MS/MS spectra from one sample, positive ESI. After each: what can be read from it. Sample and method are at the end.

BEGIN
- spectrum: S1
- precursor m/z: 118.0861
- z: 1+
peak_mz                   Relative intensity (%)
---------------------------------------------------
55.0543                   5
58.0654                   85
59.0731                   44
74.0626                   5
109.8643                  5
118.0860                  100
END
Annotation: Composition C5H12NO2+; not identified further. Likely class: Carboxylic acids and derivatives. tR 16.7 min.
Peak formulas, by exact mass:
- 55.0543 C4H7+ loss of CH5NO2
- 58.0654 C3H8N+ loss of C2H4O2
- 118.0860 precursor

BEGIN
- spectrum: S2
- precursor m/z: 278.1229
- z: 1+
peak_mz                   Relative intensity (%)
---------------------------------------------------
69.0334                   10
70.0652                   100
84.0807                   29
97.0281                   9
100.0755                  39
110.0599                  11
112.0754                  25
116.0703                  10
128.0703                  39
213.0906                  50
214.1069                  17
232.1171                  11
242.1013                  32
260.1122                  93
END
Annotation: C11H20NO7+; most likely C11H19NO7 as [M+H]+. No structure assigned. tR 16.8 min.
Peak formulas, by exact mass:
- 69.0334 C4H5O+
- 70.0652 C4H8N+
- 84.0807 C5H10N+ loss of C6H10O7
- 97.0281 C5H5O2+ loss of C6H15NO5
- 100.0755 C5H10NO+ loss of C6H10O6
- 110.0599 C6H8NO+ loss of C5H12O6
- 112.0754 C6H10NO+ loss of C5H10O6
- 116.0703 C5H10NO2+ loss of C6H10O5
- 128.0703 C6H10NO2+ loss of C5H10O5
- 214.1069 C10H16NO4+ loss of CH2O2 + H2O
- 232.1171 C10H18NO5+ loss of CH2O2
- 242.1013 C11H16NO5+ loss of 2 H2O
- 260.1122 C11H18NO6+ loss of H2O
Chance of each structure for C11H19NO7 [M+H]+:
- 0.16 O=C(CN1CCCC1C(=O)O)C(O)C(O)C(O)CO
- 0.15 N-(1-Deoxy-1-fructosyl)proline, O=C(O)C1CCCN1CC1(O)OC(CO)C(O)C1O
- 0.09 O=C(O)C1CCCN1CC1(O)OCC(O)C(O)C1O
- 0.60 other

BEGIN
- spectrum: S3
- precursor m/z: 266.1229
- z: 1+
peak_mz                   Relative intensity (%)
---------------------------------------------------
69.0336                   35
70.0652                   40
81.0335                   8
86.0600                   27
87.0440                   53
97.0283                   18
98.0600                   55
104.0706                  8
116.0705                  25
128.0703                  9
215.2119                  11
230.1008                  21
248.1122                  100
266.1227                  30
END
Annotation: C10H20NO7+; most likely C10H19NO7 as [M+H]+. No structure assigned. Likely class: Carboxylic acids and derivatives. tR 16.8 min.
Peak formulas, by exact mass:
- 69.0336 C4H5O+ loss of C6H15NO6
- 70.0652 C4H8N+ loss of C6H12O7
- 81.0335 C5H5O+ loss of C5H15NO6
- 86.0600 C4H8NO+ loss of C6H12O6
- 87.0440 C4H7O2+ loss of C6H13NO5
- 97.0283 C5H5O2+ loss of C5H15NO5
- 98.0600 C5H8NO+ loss of C5H12O6
- 104.0706 C4H10NO2+ loss of C6H10O5
- 116.0705 C5H10NO2+ loss of C5H10O5
- 128.0703 C6H10NO2+ loss of C4H10O5
- 248.1122 C10H18NO6+ loss of H2O
- 266.1227 precursor
Chance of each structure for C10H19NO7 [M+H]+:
- 0.30 1-[(3-carboxypropyl)amino]-1-deoxy-fructofuranose, O=C(O)CCCNCC1(O)OC(CO)C(O)C1O
- 0.09 O=C(O)CCCNCC1(O)OCC(O)C(O)C1O
- 0.06 O=C(O)CCCNC1C(O)OC(CO)C(O)C1O
- 0.04 O=C(O)CCCNCC(=O)C(O)C(O)C(O)CO
- 0.03 O=C(O)CCCNCC1OC(O)(CO)C(O)C1O
- 0.48 other

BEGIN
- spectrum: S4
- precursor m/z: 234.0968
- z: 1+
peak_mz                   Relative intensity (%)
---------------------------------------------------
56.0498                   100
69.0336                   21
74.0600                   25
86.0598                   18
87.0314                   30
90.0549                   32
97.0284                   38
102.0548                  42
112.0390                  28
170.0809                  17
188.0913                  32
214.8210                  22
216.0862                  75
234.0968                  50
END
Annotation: Composition C9H16NO6+; not identified further. tR 16.8 min.
Peak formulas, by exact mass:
- 56.0498 C3H6N+ loss of C6H10O6
- 69.0336 C4H5O+ loss of C5H11NO5
- 74.0600 C3H8NO+ loss of C6H8O5
- 86.0598 C4H8NO+ loss of C5H8O5
- 90.0549 C3H8NO2+ loss of C6H8O4
- 97.0284 C5H5O2+ loss of C4H11NO4
- 102.0548 C4H8NO2+ loss of C5H8O4
- 112.0390 C5H6NO2+ loss of C4H10O4
- 170.0809 C8H12NO3+ loss of CH2O2 + H2O
- 188.0913 C8H14NO4+ loss of CH2O2
- 216.0862 C9H14NO5+ loss of H2O
- 234.0968 precursor

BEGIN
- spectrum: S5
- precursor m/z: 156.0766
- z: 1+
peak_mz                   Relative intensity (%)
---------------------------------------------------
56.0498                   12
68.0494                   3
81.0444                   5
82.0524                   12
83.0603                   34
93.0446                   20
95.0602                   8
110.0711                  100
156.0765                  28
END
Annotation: C6H9N3O2, seen as [M+H]+. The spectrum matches histidine, c1[nH]cnc1CC(N)C(=O)O (MSI level 2). tR 16.9 min.
Peak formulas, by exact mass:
- 56.0498 C3H6N+ loss of C3H4N2O2
- 68.0494 C4H6N+ loss of C2H4N2O2
- 81.0444 C4H5N2+ loss of C2H5NO2
- 83.0603 C4H7N2+ loss of C2H3NO2
- 93.0446 C5H5N2+ loss of CH5NO2
- 95.0602 C5H7N2+ loss of CH3NO2
- 110.0711 C5H8N3+ histidine immonium
- 156.0765 precursor

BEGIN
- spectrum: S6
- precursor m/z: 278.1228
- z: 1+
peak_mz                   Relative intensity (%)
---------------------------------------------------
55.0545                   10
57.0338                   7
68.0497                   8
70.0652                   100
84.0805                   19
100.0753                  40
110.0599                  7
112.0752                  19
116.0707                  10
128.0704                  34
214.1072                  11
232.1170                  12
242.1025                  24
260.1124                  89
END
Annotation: C11H20NO7+; most likely C11H19NO7 as [M+H]+. No structure assigned. tR 16.9 min.
Peak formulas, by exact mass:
- 55.0545 C4H7+
- 57.0338 C3H5O+
- 68.0497 C4H6N+
- 70.0652 C4H8N+
- 84.0805 C5H10N+ loss of C6H10O7
- 100.0753 C5H10NO+ loss of C6H10O6
- 110.0599 C6H8NO+ loss of C5H12O6
- 112.0752 C6H10NO+ loss of C5H10O6
- 116.0707 C5H10NO2+ loss of C6H10O5
- 128.0704 C6H10NO2+ loss of C5H10O5
- 214.1072 C10H16NO4+ loss of CH2O2 + H2O
- 232.1170 C10H18NO5+ loss of CH2O2
- 242.1025 C11H16NO5+ loss of 2 H2O
- 260.1124 C11H18NO6+ loss of H2O
Chance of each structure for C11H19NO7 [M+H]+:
- 0.16 O=C(CN1CCCC1C(=O)O)C(O)C(O)C(O)CO
- 0.15 N-(1-Deoxy-1-fructosyl)proline, O=C(O)C1CCCN1CC1(O)OC(CO)C(O)C1O
- 0.09 O=C(O)C1CCCN1CC1(O)OCC(O)C(O)C1O
- 0.60 other

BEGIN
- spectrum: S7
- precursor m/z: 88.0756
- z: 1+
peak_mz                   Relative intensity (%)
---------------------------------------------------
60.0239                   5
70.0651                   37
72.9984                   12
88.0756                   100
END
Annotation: C4H10NO+; most likely C4H9NO as [M+H]+. No structure assigned. tR 16.9 min.
Peak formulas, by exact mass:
- 70.0651 C4H8N+ loss of H2O
- 88.0756 precursor
Chance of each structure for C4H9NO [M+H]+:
- 0.26 2-(1-Aziridinyl)ethanol, OCCN1CC1
- 0.05 2-aminobut-3-en-2-ol, C=CC(C)(N)O
- 0.04 (1-methylaziridin-2-yl)methanol, CN1CC1CO
- 0.65 other

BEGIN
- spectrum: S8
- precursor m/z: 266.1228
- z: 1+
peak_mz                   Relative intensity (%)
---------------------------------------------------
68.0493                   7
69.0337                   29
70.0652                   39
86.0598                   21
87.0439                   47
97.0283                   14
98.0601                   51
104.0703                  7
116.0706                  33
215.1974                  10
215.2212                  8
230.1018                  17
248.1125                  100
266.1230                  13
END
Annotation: C10H20NO7+; most likely C10H19NO7 as [M+H]+. No structure assigned. tR 16.9 min.
Peak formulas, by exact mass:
- 68.0493 C4H6N+ loss of C6H14O7
- 69.0337 C4H5O+ loss of C6H15NO6
- 70.0652 C4H8N+ loss of C6H12O7
- 86.0598 C4H8NO+ loss of C6H12O6
- 87.0439 C4H7O2+ loss of C6H13NO5
- 97.0283 C5H5O2+ loss of C5H15NO5
- 98.0601 C5H8NO+ loss of C5H12O6
- 104.0703 C4H10NO2+ loss of C6H10O5
- 116.0706 C5H10NO2+ loss of C5H10O5
- 230.1018 C10H16NO5+ loss of 2 H2O
- 248.1125 C10H18NO6+ loss of H2O
- 266.1230 precursor
Chance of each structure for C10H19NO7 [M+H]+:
- 0.30 1-[(3-carboxypropyl)amino]-1-deoxy-fructofuranose, O=C(O)CCCNCC1(O)OC(CO)C(O)C1O
- 0.09 O=C(O)CCCNCC1(O)OCC(O)C(O)C1O
- 0.06 O=C(O)CCCNC1C(O)OC(CO)C(O)C1O
- 0.04 O=C(O)CCCNCC(=O)C(O)C(O)C(O)CO
- 0.03 O=C(O)CCCNCC1OC(O)(CO)C(O)C1O
- 0.48 other

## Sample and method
Mass spectrometer: Q Exactive
Run type: pooled QC
Method: positive mode, MS2
Data set: "BeerOmics" Cold Spring Harbor metabolomics course
Repository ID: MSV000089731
